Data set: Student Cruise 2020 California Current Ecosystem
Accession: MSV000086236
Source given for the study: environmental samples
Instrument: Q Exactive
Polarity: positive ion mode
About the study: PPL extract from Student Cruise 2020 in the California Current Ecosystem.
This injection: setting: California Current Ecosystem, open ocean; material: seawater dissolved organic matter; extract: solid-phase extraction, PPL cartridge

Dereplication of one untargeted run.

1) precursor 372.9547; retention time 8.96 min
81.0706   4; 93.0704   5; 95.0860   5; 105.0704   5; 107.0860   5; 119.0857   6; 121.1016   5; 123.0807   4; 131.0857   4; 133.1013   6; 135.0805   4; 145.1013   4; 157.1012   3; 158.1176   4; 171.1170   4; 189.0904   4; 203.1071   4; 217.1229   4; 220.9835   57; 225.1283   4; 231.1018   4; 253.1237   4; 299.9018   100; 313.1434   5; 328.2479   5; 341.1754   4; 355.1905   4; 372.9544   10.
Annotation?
C13H15Br2N2O+; most likely C13H14Br2N2O as [M+H]+. No structure assigned. Likely class: Indoles and derivatives. Confidence 0.96.
Peak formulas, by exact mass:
372.9544: C13H15Br2N2O+ precursor
299.9018: C10H8Br2N+
220.9835: C10H8BrN+•
145.1013: C11H13+
133.1013: C10H13+
121.1016: C9H13+
119.0857: C9H11+
107.0860: C8H11+
105.0704: C8H9+
95.0860: C7H11+
93.0704: C7H9+
81.0706: C6H9+

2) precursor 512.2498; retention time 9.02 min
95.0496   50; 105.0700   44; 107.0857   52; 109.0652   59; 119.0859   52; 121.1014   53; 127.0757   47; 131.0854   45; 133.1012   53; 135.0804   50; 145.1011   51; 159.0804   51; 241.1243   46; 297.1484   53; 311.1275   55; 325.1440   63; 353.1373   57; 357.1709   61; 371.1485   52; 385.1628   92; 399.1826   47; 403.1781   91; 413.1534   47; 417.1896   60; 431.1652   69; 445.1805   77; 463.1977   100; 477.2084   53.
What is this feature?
C25H38NO10+; most likely C25H34O10 as [M+NH4]+. No structure assigned. Confidence 0.94.
Peak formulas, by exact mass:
463.1977: C24H31O9+
403.1781: C22H27O7+
399.1826: C23H27O6+
159.0804: C11H11O+
145.1011: C11H13+
135.0804: C9H11O+
133.1012: C10H13+
131.0854: C10H11+
127.0757: C7H11O2+
121.1014: C9H13+
119.0859: C9H11+
109.0652: C7H9O+
107.0857: C8H11+
105.0700: C8H9+
95.0496: C6H7O+

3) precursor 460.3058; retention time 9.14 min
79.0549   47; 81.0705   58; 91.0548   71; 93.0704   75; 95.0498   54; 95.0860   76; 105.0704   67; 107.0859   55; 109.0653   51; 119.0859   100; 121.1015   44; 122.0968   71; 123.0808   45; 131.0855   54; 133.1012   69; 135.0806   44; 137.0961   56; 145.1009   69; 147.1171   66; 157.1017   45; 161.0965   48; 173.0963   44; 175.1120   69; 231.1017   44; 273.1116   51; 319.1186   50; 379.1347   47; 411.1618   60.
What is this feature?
Ion formula C27H42NO5+; adduct and structure open. Confidence 0.98.
Peak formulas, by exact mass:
231.1017: C14H15O3+
175.1120: C12H15O+
173.0963: C12H13O+
161.0965: C11H13O+
157.1017: C12H13+
147.1171: C11H15+
145.1009: C11H13+
137.0961: C9H13O+
135.0806: C9H11O+
133.1012: C10H13+
131.0855: C10H11+
123.0808: C8H11O+
121.1015: C9H13+
119.0859: C9H11+
109.0653: C7H9O+
107.0859: C8H11+
105.0704: C8H9+
95.0860: C7H11+
95.0498: C6H7O+
93.0704: C7H9+
91.0548: C7H7+
81.0705: C6H9+
79.0549: C6H7+

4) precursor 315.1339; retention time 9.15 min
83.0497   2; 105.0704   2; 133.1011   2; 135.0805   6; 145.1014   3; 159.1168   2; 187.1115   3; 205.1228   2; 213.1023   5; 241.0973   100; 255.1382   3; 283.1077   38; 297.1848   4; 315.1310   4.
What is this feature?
C17H19N2O4+; most likely C17H18N2O4 as [M+H]+. No structure assigned. Confidence 0.91.
Peak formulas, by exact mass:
283.1077: C16H15N2O3+
241.0973: C14H13N2O2+
213.1023: C13H13N2O+
135.0805: C9H11O+

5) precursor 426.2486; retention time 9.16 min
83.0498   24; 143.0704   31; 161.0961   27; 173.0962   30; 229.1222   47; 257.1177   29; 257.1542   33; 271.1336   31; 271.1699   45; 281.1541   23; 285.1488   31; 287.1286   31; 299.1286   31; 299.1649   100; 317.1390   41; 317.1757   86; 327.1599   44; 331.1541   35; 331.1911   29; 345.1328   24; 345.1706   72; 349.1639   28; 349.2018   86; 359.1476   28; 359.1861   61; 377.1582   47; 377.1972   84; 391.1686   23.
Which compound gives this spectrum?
C22H36NO7+; most likely C22H32O7 as [M+NH4]+. No structure assigned. Confidence 0.97.
Peak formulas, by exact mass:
377.1972: C21H29O6+
359.1861: C21H27O5+
349.2018: C20H29O5+
345.1706: C20H25O5+
331.1911: C20H27O4+
331.1541: C19H23O5+
327.1599: C20H23O4+
317.1757: C19H25O4+
299.1649: C19H23O3+
281.1541: C19H21O2+
229.1222: C15H17O2+
173.0962: C12H13O+
161.0961: C11H13O+
143.0704: C7H11O3+
83.0498: C5H7O+
